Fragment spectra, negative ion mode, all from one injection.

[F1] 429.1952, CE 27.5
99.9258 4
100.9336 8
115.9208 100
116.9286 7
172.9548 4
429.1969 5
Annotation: Not annotated.

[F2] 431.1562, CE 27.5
57.0345 7 C3H5O-
59.0138 100 C2H3O2-
71.0139 20 C3H3O2-
72.9931 2
73.0295 37 C3H5O2-
83.0139 2
85.0295 14 C4H5O2-
87.0088 10 C3H3O3-
87.0453 6 C4H7O2-
89.0245 19 C3H5O3-
97.0294 3
99.0454 3
101.0244 41 C4H5O3-
103.0401 19 C4H7O3-
109.0295 2
115.0400 8 C5H7O3-
119.0349 8 C4H7O4-
125.0243 11 C6H5O3-
131.0351 13 C5H7O4-
138.0197 21
143.0348 11 C6H7O4-
145.0506 6 C6H9O4-
163.0613 56 C6H11O5-
205.0717 19 C8H13O6-
265.0930 3
Annotation: Ion C19H27O11-, likely [M-H]- of C19H28O11; structure open. Estimated probability 0.97.

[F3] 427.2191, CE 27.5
55.0190 8 C3H3O-
57.0347 3
59.0138 94 C2H3O2-
61.9884 19
71.0138 69 C3H3O2-
72.9932 3
73.0295 29 C3H5O2-
83.0139 16 C4H3O2-
85.0295 30 C4H5O2-
87.0089 2
89.0245 42 C3H5O3-
95.0141 8 C5H3O2-
99.0090 12 C4H3O3-
101.0244 69 C4H5O3-
111.0089 3
113.0246 29 C5H5O3-
119.0349 12 C4H7O4-
131.0354 3
159.0300 5 C6H7O5-
161.0457 20 C6H9O5-
179.0562 9 C6H11O6-
205.1449 10 C10H21O4-
206.0588 3
220.0382 23 C11H8O5-•
235.0617 11
235.1191 57 C10H19O6- (C8H16O5 lost)
250.0492 6
265.0721 27
367.1608 100 C15H27O10- (C3H8O lost)
367.1989 47 C16H31O9- (C2H4O2 lost)
Annotation: Composition C18H35O11-; not identified further. Estimated probability 0.99.

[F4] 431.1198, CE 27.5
69.0348 5 C4H5O-
71.0503 7 C4H7O-
97.0295 5 C5H5O2-
117.0558 16 C5H9O3-
123.0090 10
124.0166 34 C6H4O3-•
125.0245 75 C6H5O3-
137.0242 6 C7H5O3-
149.9959 51
151.0034 4
168.0064 82 C7H4O5-•
169.0141 6 C7H5O5-
209.0454 3
313.0574 6 C13H13O9- (C5H10O3 lost)
413.1086 3 C18H21O11- (H2O lost)
431.1198 100 C18H23O12- precursor
Annotation: Ion C18H23O12-, likely [M-H]- of C18H24O12; structure open. Estimated probability 0.99.

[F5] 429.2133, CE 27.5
59.0139 100 C2H3O2-
71.0138 3
89.0244 4
179.0560 2
Annotation: Ion C21H33O9-, likely [M-H]- of C21H34O9; structure open. Estimated probability 0.74.

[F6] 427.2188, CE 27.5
55.0189 2
59.0139 100 C2H3O2-
71.0138 42 C3H3O2-
73.0294 6 C3H5O2-
85.0295 14 C4H5O2-
89.0244 51 C3H5O3-
92.1078 4
95.0138 5 C5H3O2-
96.9603 3
101.0244 32 C4H5O3-
113.0245 21 C5H5O3-
119.0350 19 C4H7O4-
159.1028 2
161.0455 9 C6H9O5-
179.0562 16 C6H11O6-
205.1446 8 C10H21O4-
367.1978 88 C16H31O9- (C2H4O2 lost)
367.2441 3
Annotation: Ion C18H35O11-, likely [M+CH3COO]- of C16H32O9; structure open. Estimated probability 0.99.

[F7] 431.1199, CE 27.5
71.0139 8 C3H3O2-
73.0297 2
85.0297 4 C4H5O2-
87.0090 2
89.0246 20 C3H5O3-
108.0219 74 C6H4O2-•
109.0297 92 C6H5O2-
121.0295 2
123.0089 3
133.0508 19 C5H9O4-
152.0118 84 C7H4O4-•
153.0196 50 C7H5O4-
297.0618 9 C13H13O8- (C5H10O4 lost)
315.0724 14 C13H15O9- (C5H8O3 lost)
387.0944 7 C16H19O11- (C2H4O lost)
431.1202 100 C18H23O12- precursor
Annotation: Ion C18H23O12-, likely [M-H]- of C18H24O12; structure open. Class: Organooxygen compounds. Estimated probability 1.00.

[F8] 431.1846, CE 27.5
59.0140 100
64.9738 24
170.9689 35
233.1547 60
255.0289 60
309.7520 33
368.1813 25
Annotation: Unknown.

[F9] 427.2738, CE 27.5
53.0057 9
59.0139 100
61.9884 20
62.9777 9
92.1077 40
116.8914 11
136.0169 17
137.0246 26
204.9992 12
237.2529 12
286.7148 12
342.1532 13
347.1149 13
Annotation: Unknown.

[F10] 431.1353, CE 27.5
59.0138 3
91.0554 2 C7H7-
106.0424 2
107.0505 4 C7H7O-
123.0453 3 C7H7O2-
133.0296 11 C8H5O2-
134.0375 38 C8H6O2-•
135.0454 13 C8H7O2-
161.0246 7 C9H5O3-
162.0325 31 C9H6O3-•
163.0402 28 C9H7O3-
165.0922 3
269.0823 100 C16H13O4- (C6H10O5 lost)
Annotation: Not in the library, but it fragments like 2-(beta-D-Glucopyranosyloxy)benzyl (2E)-3-(3,4-dihydroxyphenyl)acrylate (O=C(C=Cc1ccc(O)c(O)c1)OCc1ccccc1OC1OC(CO)C(O)C(O)C1O) offset by -15.9949 = -O. Likely C22H24O9, observed as [M-H]-. The link is tentative.

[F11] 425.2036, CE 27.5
55.0190 4 C3H3O-
57.0346 3
59.0140 100 C2H3O2-
71.0139 31 C3H3O2-
73.0297 12 C3H5O2-
83.0141 5 C4H3O2-
85.0296 19 C4H5O2-
87.0089 5 C3H3O3-
89.0247 5 C3H5O3-
99.0088 4 C4H3O3-
101.0246 28 C4H5O3-
113.0247 11 C5H5O3-
149.0091 7 C4H5O6-
161.0459 27 C6H9O5-
176.0479 4
177.0925 8 C11H13O2-
187.0765 6 C12H11O2-
203.1292 5 C10H19O4-
205.0873 7 C12H13O3-
249.1137 13
293.1035 3
365.1821 49 C16H29O9- (C2H4O2 lost)
Annotation: Composition C18H33O11-; not identified further. Estimated probability 1.00.

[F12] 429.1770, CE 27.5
57.0347 4
59.0139 100 C2H3O2-
71.0138 14 C3H3O2-
73.0294 3
83.0141 2
85.0297 2
87.0089 2
89.0244 8 C3H5O3-
101.0247 6 C4H5O3-
107.0503 5 C7H7O-
113.0247 5 C5H5O3-
120.0582 2
161.0972 10 C11H13O-
161.1336 4
187.1131 11 C13H15O-
189.0925 2
223.1342 32 C13H19O3-
249.1138 2
267.1243 43 C14H19O5- (C6H10O5 lost)
429.1775 4 C20H29O10- precursor
Annotation: Ion C20H29O10-, likely [M-H]- of C20H30O10; structure open. Estimated probability 0.99.

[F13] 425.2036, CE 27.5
55.0188 3
59.0139 100 C2H3O2-
71.0138 36 C3H3O2-
73.0294 7 C3H5O2-
83.0141 5
85.0295 9 C4H5O2-
87.0089 5
89.0245 27 C3H5O3-
101.0245 28 C4H5O3-
113.0246 14 C5H5O3-
119.0350 10 C4H7O4-
149.0094 3
161.0456 10 C6H9O5-
176.0482 5
177.0925 9
187.0767 10
202.0637 5
203.1294 8
205.0874 8
231.1028 5
249.1139 22
275.0930 10
293.1028 6
365.1823 83 C16H29O9- (C2H4O2 lost)
Annotation: Level 3: related to the [M+CH3COO]- ion of 2-(hydroxymethyl)-6-[[(1R,4S)-2,2,4-trimethyl-3-oxabicyclo[2.2.2]octan-5-yl]oxy]oxane-3,4,5-triol, CC1(C)OC2(C)CCC1CC2OC1OC(CO)C(O)C(O)C1O, with +H2O2 (+34.0055 Da). Likely C16H30O9, observed as [M+CH3COO]-. The link is tentative.

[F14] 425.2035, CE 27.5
59.0139 100 C2H3O2-
61.9885 4
71.0139 26 C3H3O2-
72.9934 4
73.0295 9 C3H5O2-
83.0142 4 C4H3O2-
85.0297 11 C4H5O2-
87.0089 7 C3H3O3-
89.0245 16 C3H5O3-
99.0091 3
101.0245 20 C4H5O3-
113.0247 11 C5H5O3-
119.0353 5 C4H7O4-
149.0092 14 C4H5O6-
159.1027 3
161.0457 11 C6H9O5-
176.0476 4
177.0922 6 C11H13O2-
187.0766 5 C12H11O2-
203.1295 4
205.0873 4 C12H13O3-
249.1138 9
293.1017 5
365.1823 54 C16H29O9- (C2H4O2 lost)
Annotation: Composition C18H33O11-; not identified further. Estimated probability 1.00.

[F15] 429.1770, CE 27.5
57.0346 3
59.0138 100 C2H3O2-
71.0138 13 C3H3O2-
85.0297 4
87.0090 5 C3H3O3-
89.0244 14 C3H5O3-
101.0245 6 C4H5O3-
107.0503 9 C7H7O-
113.0247 5 C5H5O3-
119.0351 4
120.0582 5
161.0976 16 C11H13O-
161.1338 4 C12H17-
187.1127 19 C13H15O-
189.0915 6 C12H13O2-
205.1244 3
207.1027 4 C12H15O3-
223.1345 48 C13H19O3-
249.1129 3
267.1239 44 C14H19O5- (C6H10O5 lost)
429.1770 4 C20H29O10- precursor
Annotation: Ion C20H29O10-, likely [M-H]- of C20H30O10; structure open. Estimated probability 0.99.

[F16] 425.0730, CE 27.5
59.0138 10 C2H3O2-
67.0190 6 C4H3O-
69.0347 8 C4H5O-
87.0087 7 C3H3O3-
95.0137 2
97.0297 6 C5H5O2-
111.0089 13 C5H3O3-
123.0090 16
124.0165 33 C6H4O3-•
125.0245 97 C6H5O3-
133.0295 3
134.0375 20 C8H6O2-•
135.0454 6 C8H7O2-
137.0246 8 C7H5O3-
149.0095 19 C4H5O6-
149.9960 71
151.0030 3
168.0066 96 C7H4O5-•
169.0137 6 C7H5O5-
178.0276 2
203.1075 3
213.0920 2
231.1027 7 C14H15O3- (C4H2O9 lost)
275.0932 8 C15H15O5- (C3H2O7 lost)
293.1050 11
313.0569 3
407.0602 3
425.0733 100 C18H17O12- precursor
Annotation: Formula C18H18O12 ([M-H]-), rings plus double bonds: 10. No structure assigned.

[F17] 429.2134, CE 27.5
59.0138 100 C2H3O2-
71.0138 32 C3H3O2-
73.0295 50 C3H5O2-
83.0138 9 C4H3O2-
85.0298 8 C4H5O2-
89.0244 8 C3H5O3-
101.0243 29 C4H5O3-
113.0245 11 C5H5O3-
125.0244 2
131.0351 2 C5H7O4-
161.0461 6
181.0872 8
Annotation: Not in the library, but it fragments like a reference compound (CC(=CCC(COC1OC(CO)C(O)C(O)C1O)C(C)C(=O)O)CC1CC(C)C(=O)O1) offset by -15.9949 = -O. Formula C21H34O9, [M-H]-. Reads as one oxygen fewer (a deoxy form). The formula is firmer than the structure.

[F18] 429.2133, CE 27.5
59.0139 100 C2H3O2-
71.0138 9 C3H3O2-
85.0295 2
89.0244 13 C3H5O3-
101.0244 4 C4H5O3-
113.0243 4 C5H5O3-
119.0350 5 C4H7O4-
137.0971 4 C9H13O-
179.0556 3
Annotation: Ion C21H33O9-, likely [M-H]- of C21H34O9; structure open. Estimated probability 0.74.

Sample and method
Study organism: Cercis glabra
Mass spectrometer: Q Exactive
Data set: Reference metabolome of Cercis glabra, several tissues, redundant spectra removed
